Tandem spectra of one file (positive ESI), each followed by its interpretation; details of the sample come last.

{"spectrumId": "F1", "pepmass": 692.5201, "chargeState": "1+", "Mz": [552.961, 551.513, 341.853, 327.282, 313.255, 268.254, 125.132, 123.110, 109.097, 97.100, 95.085, 89.056, 85.103, 83.087, 81.068, 71.085, 69.068, 67.052, 57.068, 57.032], "y": [0.05, 0.24, 0.08, 0.06, 0.09, 0.18, 0.14, 0.12, 0.49, 0.41, 1.00, 0.05, 0.25, 0.30, 0.10, 0.29, 0.16, 0.15, 0.28, 0.03], "ann": ["", "", "", "", "C22H33O+", "", "C9H17+", "", "", "C7H13+", "C7H11+", "", "", "C6H11+", "C6H9+", "C5H11+", "", "", "", ""]}
ID: Composition C37H75NO8P+; not identified further. Likely class: Glycerophospholipids. It comes off at 28.0 min.

{"spectrumId": "F2", "pepmass": 692.5201, "chargeState": "1+", "Mz": [554.348, 551.504, 488.116, 268.268, 256.165, 253.247, 225.219, 203.080, 137.134, 123.117, 111.113, 109.946, 109.099, 97.102, 95.085, 85.104, 83.086, 81.069, 71.085, 69.068, 57.069], "y": [0.09, 0.64, 0.06, 0.09, 0.04, 0.11, 0.07, 0.04, 0.27, 0.23, 0.88, 0.04, 0.17, 0.13, 0.66, 0.76, 0.31, 0.31, 0.71, 0.04, 1.00], "ann": ["", "C35H67O4+", "", "", "", "", "C15H29O+", "C9H16O3P+", "", "C9H15+", "", "", "C8H13+", "C7H13+", "C7H11+", "", "C6H11+", "C6H9+", "C5H11+", "", "C4H9+"]}
ID: Lipid: PE 32:0 (C37H74NO8P, [M+H]+). It comes off at 26.9 min.

{"spectrumId": "F3", "pepmass": 434.3098, "chargeState": "1+", "Mz": [185.116, 171.139, 135.077, 127.072, 122.922, 120.086, 113.094, 69.030, 59.071, 59.051], "y": [0.33, 0.93, 0.22, 0.29, 0.04, 0.09, 1.00, 0.12, 0.03, 0.13], "ann": ["C10H17O3+", "C10H19O2+", "", "", "", "", "C7H13O+", "", "", "C3H7O+"]}
ID: Likely formula C22H40O7 ([M+NH4]+, ion C22H44NO7+). It comes off at 27.1 min.

{"spectrumId": "F4", "pepmass": 678.5044, "chargeState": "1+", "Mz": [620.436, 537.475, 299.305, 289.256, 268.255, 137.135, 123.108, 109.100, 95.084, 85.101, 83.084, 81.071, 72.092, 71.086, 69.071, 67.054, 57.071, 55.057], "y": [0.04, 0.23, 0.05, 0.04, 0.12, 0.05, 0.06, 0.32, 0.42, 0.36, 0.47, 0.05, 0.11, 0.53, 0.20, 0.17, 1.00, 0.36], "ann": ["", "", "", "", "", "", "", "C8H13+", "C7H11+", "C6H13+", "C6H11+", "C6H9+", "", "C5H11+", "C5H9+", "C5H7+", "C4H9+", ""]}
ID: Composition C36H73NO8P+; not identified further. Likely class: Glycerophospholipids. It comes off at 27.6 min.

{"spectrumId": "F5", "pepmass": 704.5198, "chargeState": "1+", "Mz": [565.839, 564.662, 563.945, 563.493, 325.276, 282.904, 268.260, 123.116, 120.014, 111.113, 109.101, 95.084, 85.103, 83.087, 81.067, 71.086, 69.070, 67.053, 57.069], "y": [0.04, 0.05, 0.05, 0.22, 0.10, 0.06, 0.22, 0.38, 0.11, 0.11, 0.10, 0.69, 0.35, 1.00, 0.32, 0.12, 0.60, 0.04, 0.18], "ann": ["", "", "", "", "", "", "C17H34NO+", "C9H15+", "", "", "C8H13+", "C7H11+", "", "C6H11+", "", "C5H11+", "C5H9+", "", "C4H9+"]}
ID: Likely formula C38H74NO8P ([M+H]+, ion C38H75NO8P+). Likely class: Glycerophospholipids. It comes off at 27.9 min.

{"spectrumId": "F6", "pepmass": 678.5044, "chargeState": "1+", "Mz": [537.490, 322.664, 285.238, 167.138, 165.159, 137.130, 123.166, 123.116, 111.114, 109.098, 97.100, 95.082, 85.098, 83.086, 81.071, 71.086, 69.072, 57.069], "y": [0.35, 0.04, 0.07, 0.14, 0.19, 0.13, 0.04, 0.42, 0.10, 0.18, 0.05, 1.00, 0.32, 0.21, 0.12, 0.61, 0.22, 0.79], "ann": ["C34H65O4+", "", "", "", "", "", "", "C9H15+", "", "", "C7H13+", "", "", "C6H11+", "C6H9+", "C5H11+", "C5H9+", "C4H9+"]}
ID: PE 31:0, C36H72NO8P, [M+H]+; phosphatidylethanolamine by its class-specific fragments. It comes off at 27.0 min.

{"spectrumId": "F7", "pepmass": 692.5201, "chargeState": "1+", "Mz": [559.232, 551.517, 327.286, 296.286, 268.271, 253.248, 207.217, 153.165, 137.145, 123.117, 111.115, 110.004, 109.098, 95.087, 85.101, 83.081, 81.068, 71.085, 69.071, 57.071], "y": [0.03, 0.23, 0.31, 0.31, 0.26, 0.05, 0.26, 0.05, 0.15, 0.10, 0.34, 0.03, 0.29, 0.39, 0.60, 0.31, 0.13, 1.00, 0.29, 0.71], "ann": ["", "", "C20H39O3+", "", "", "", "", "C11H21+", "", "C9H15+", "C8H15+", "", "", "C7H11+", "C6H13+", "", "C6H9+", "C5H11+", "C5H9+", "C4H9+"]}
ID: Composition C37H75NO8P+; not identified further. Likely class: Glycerophospholipids. It comes off at 27.6 min.

{"spectrumId": "F8", "pepmass": 522.3538, "chargeState": "1+", "Mz": [445.271, 339.297, 184.074, 166.055, 165.968, 147.116, 127.114, 125.002, 104.107, 88.071, 86.096, 55.052], "y": [0.11, 0.21, 1.00, 0.20, 0.05, 0.17, 0.09, 0.11, 0.46, 0.14, 0.27, 0.22], "ann": ["C23H42O6P+ loss of C3H11NO", "", "", "", "", "C11H15+", "", "", "C5H14NO+", "", "C5H12N+", "C4H7+"]}
ID: Fragments are those of a lysophosphatidylcholine. Mass fits LPC 18:1, C26H52NO7P, as [M+H]+. It comes off at 26.8 min.

{"spectrumId": "F9", "pepmass": 304.2982, "chargeState": "1+", "Mz": [304.296, 212.235, 111.115, 91.054, 58.063], "y": [0.74, 0.46, 0.22, 1.00, 0.37], "ann": ["", "C14H30N+ loss of C7H8", "", "C7H7+", ""]}
ID: Benzododecinium, CCCCCCCCCCCC[N+](C)(C)Cc1ccccc1 or a close isomer (C21H38N, [M]+). Likely class: Benzene and substituted derivatives. It comes off at 28.2 min.
Ranked candidates for C21H38N [M]+: Benzododecinium, CCCCCCCCCCCC[N+](C)(C)Cc1ccccc1, p=96%; something else, p=4%

{"spectrumId": "F10", "pepmass": 692.5201, "chargeState": "1+", "Mz": [552.972, 552.088, 551.502, 547.940, 327.266, 299.864, 268.259, 235.243, 149.019, 137.135, 125.132, 124.011, 123.112, 111.113, 109.096, 99.114, 97.101, 95.084, 85.069, 81.069, 71.084, 69.068, 67.057, 57.071, 55.057], "y": [0.05, 0.05, 0.46, 0.03, 0.05, 0.15, 0.19, 0.43, 0.18, 0.05, 0.20, 0.06, 0.22, 0.16, 0.32, 0.09, 0.64, 0.70, 0.27, 1.00, 0.36, 0.74, 0.36, 0.11, 0.11], "ann": ["", "", "C35H67O4+", "", "C23H35O+", "", "", "C17H31+", "", "", "C9H17+", "", "", "", "", "", "C7H13+", "C7H11+", "", "C6H9+", "C5H11+", "C5H9+", "", "C4H9+", ""]}
ID: [M+H]+ of PE 32:0, C37H74NO8P (rule-based lipid annotation). It comes off at 27.1 min.

{"spectrumId": "F11", "pepmass": 692.5201, "chargeState": "1+", "Mz": [551.962, 551.505, 549.575, 327.297, 313.270, 282.276, 151.142, 125.124, 123.112, 111.109, 109.100, 99.074, 97.101, 95.085, 85.102, 83.086, 81.070, 71.085, 69.068, 67.050], "y": [0.04, 0.46, 0.04, 0.25, 0.05, 0.14, 0.14, 0.15, 0.34, 0.16, 0.38, 0.19, 0.06, 0.20, 0.32, 0.53, 0.27, 1.00, 0.13, 0.16], "ann": ["", "C35H67O4+", "", "", "C19H37O3+", "C18H36NO+", "", "", "", "", "C8H13+", "", "C7H13+", "C7H11+", "C6H13+", "C6H11+", "C6H9+", "C5H11+", "C5H9+", ""]}
ID: Lipid: PE 32:0 (C37H74NO8P, [M+H]+). It comes off at 27.8 min.

{"spectrumId": "F12", "pepmass": 304.2982, "chargeState": "1+", "Mz": [304.300, 212.232, 111.119, 91.054, 69.069, 58.065], "y": [0.90, 0.76, 0.15, 1.00, 0.07, 0.74], "ann": ["C21H38N+ (precursor)", "", "", "C7H7+", "C5H9+", "C3H8N+"]}
ID: Benzododecinium, CCCCCCCCCCCC[N+](C)(C)Cc1ccccc1 or a close isomer (C21H38N, [M]+). Likely class: Benzene and substituted derivatives. It comes off at 27.9 min.
Ranked candidates for C21H38N [M]+: Benzododecinium, CCCCCCCCCCCC[N+](C)(C)Cc1ccccc1, p=96%; something else, p=4%

{"spectrumId": "F13", "pepmass": 692.5201, "chargeState": "1+", "Mz": [552.710, 552.504, 551.484, 268.258, 253.253, 151.154, 137.132, 123.115, 111.113, 109.100, 97.099, 95.083, 85.102, 83.114, 81.069, 71.084, 67.054, 57.071], "y": [0.10, 0.21, 0.53, 0.14, 0.09, 0.10, 0.13, 0.19, 0.19, 1.00, 0.52, 0.34, 0.22, 0.05, 0.62, 0.26, 0.16, 0.93], "ann": ["", "", "C31H68O5P+", "", "C17H33O+", "", "C10H17+", "C9H15+", "", "C8H13+", "C7H13+", "", "C6H13+", "", "C6H9+", "C5H11+", "C5H7+", "C4H9+"]}
ID: Composition C37H75NO8P+; not identified further. Likely class: Glycerophospholipids. It comes off at 27.6 min.

{"spectrumId": "F14", "pepmass": 678.5044, "chargeState": "1+", "Mz": [537.478, 282.267, 268.257, 254.245, 151.965, 139.094, 123.117, 111.112, 109.097, 97.101, 95.084, 89.059, 85.102, 83.082, 71.085, 57.070], "y": [0.41, 0.34, 0.14, 0.25, 0.03, 0.06, 0.05, 0.43, 0.35, 0.33, 0.24, 0.21, 0.35, 0.25, 0.35, 1.00], "ann": ["", "", "", "C16H32NO+", "", "", "C9H15+", "", "", "C7H13+", "C7H11+", "", "C6H13+", "", "C5H11+", "C4H9+"]}
ID: Lipid PE 31:0 (C36H72NO8P, [M+H]+); chains and positions are not fixed. It comes off at 28.0 min.

{"spectrumId": "F15", "pepmass": 536.3697, "chargeState": "1+", "Mz": [185.076, 184.072, 124.999, 104.107, 86.094], "y": [0.05, 1.00, 0.11, 0.17, 0.11], "ann": ["", "C5H15NO4P+", "C2H6O4P+", "C5H14NO+", ""]}
ID: [M+H]+ of LPC 19:1, C27H54NO7P (rule-based lipid annotation). Double-bond position and branching are not determined. It comes off at 27.2 min.

{"spectrumId": "F16", "pepmass": 304.2982, "chargeState": "1+", "Mz": [304.299, 212.232, 91.053, 69.070, 58.066], "y": [0.68, 0.34, 0.73, 0.11, 1.00], "ann": ["C21H38N+ (precursor)", "", "C7H7+", "C5H9+", "C3H8N+"]}
ID: Benzododecinium, CCCCCCCCCCCC[N+](C)(C)Cc1ccccc1 or a close isomer (C21H38N, [M]+). Likely class: Benzene and substituted derivatives. It comes off at 28.1 min.
Ranked candidates for C21H38N [M]+: Benzododecinium, CCCCCCCCCCCC[N+](C)(C)Cc1ccccc1, p=96%; something else, p=4%

{"spectrumId": "F17", "pepmass": 678.5044, "chargeState": "1+", "Mz": [537.484, 368.333, 314.086, 282.276, 268.261, 207.209, 139.817, 123.115, 111.991, 111.118, 109.095, 98.986, 97.107, 95.083, 89.058, 81.070, 71.085, 57.069], "y": [0.46, 0.04, 0.04, 0.09, 0.21, 0.05, 0.05, 0.17, 0.11, 0.03, 0.11, 0.07, 0.20, 0.53, 0.30, 0.76, 0.39, 1.00], "ann": ["C34H65O4+", "C26H42N+", "", "C18H36NO+", "C17H34NO+", "C15H27+", "", "C9H15+", "", "", "", "", "", "", "", "C6H9+", "C5H11+", "C4H9+"]}
ID: [M+H]+ of PE 31:0, C36H72NO8P (rule-based lipid annotation). It comes off at 27.6 min.

{"spectrumId": "F18", "pepmass": 678.5044, "chargeState": "1+", "Mz": [539.030, 537.481, 299.253, 291.240, 285.235, 268.258, 247.207, 153.158, 135.083, 123.116, 110.104, 109.102, 95.085, 89.059, 85.100, 83.084, 81.067, 71.086, 69.071, 67.930, 57.069], "y": [0.06, 0.82, 0.17, 0.24, 0.09, 0.12, 0.06, 0.13, 0.21, 0.06, 0.12, 0.12, 1.00, 0.77, 0.34, 0.96, 0.18, 0.90, 0.83, 0.12, 0.89], "ann": ["", "", "", "", "", "", "C17H27O+", "", "", "C9H15+", "", "C8H13+", "C7H11+", "", "C6H13+", "C6H11+", "", "C5H11+", "C5H9+", "", "C4H9+"]}
ID: Lipid: PE 31:0 (C36H72NO8P, [M+H]+). It comes off at 27.4 min.

{"spectrumId": "F19", "pepmass": 522.3538, "chargeState": "1+", "Mz": [184.072, 166.063, 163.015, 122.057, 104.107, 86.095, 70.075], "y": [1.00, 0.04, 0.04, 0.15, 0.37, 0.17, 0.04], "ann": ["C5H15NO4P+", "", "", "", "C5H14NO+", "C5H12N+", ""]}
ID: Level 3: LPC 18:1 | C26H52NO7P | [M+H]+. It comes off at 26.6 min.

{"spectrumId": "F20", "pepmass": 718.5354, "chargeState": "1+", "Mz": [578.085, 577.511, 562.272, 303.295, 298.233, 149.126, 137.133, 111.076, 110.066, 109.101, 97.096, 95.090, 81.064, 69.066, 67.051, 57.072, 57.033, 55.054], "y": [0.04, 0.41, 0.16, 0.07, 0.44, 0.48, 0.10, 0.42, 0.20, 0.62, 0.05, 1.00, 0.06, 0.18, 0.25, 0.27, 0.19, 0.21], "ann": ["", "", "", "", "", "", "C10H17+", "", "", "C8H13+", "", "", "", "", "", "", "C3H5O+", "C4H7+"]}
ID: Fragments are those of a phosphatidylethanolamine. Mass fits PE 34:1, C39H76NO8P, as [M+H]+. It comes off at 27.8 min.

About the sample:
Organism: Streptomyces sp.
Acquired on: 6530A Q-TOF LC/MS
Study design: Extracts of environmental Streptomyces and Nocardia actinobacterial isolates from Mexico were profiled by LC-MS/MS for natural products discovery. The design is a survey of isolates without treatment groups.
Dataset: Mexican Actinobacterial Isolates
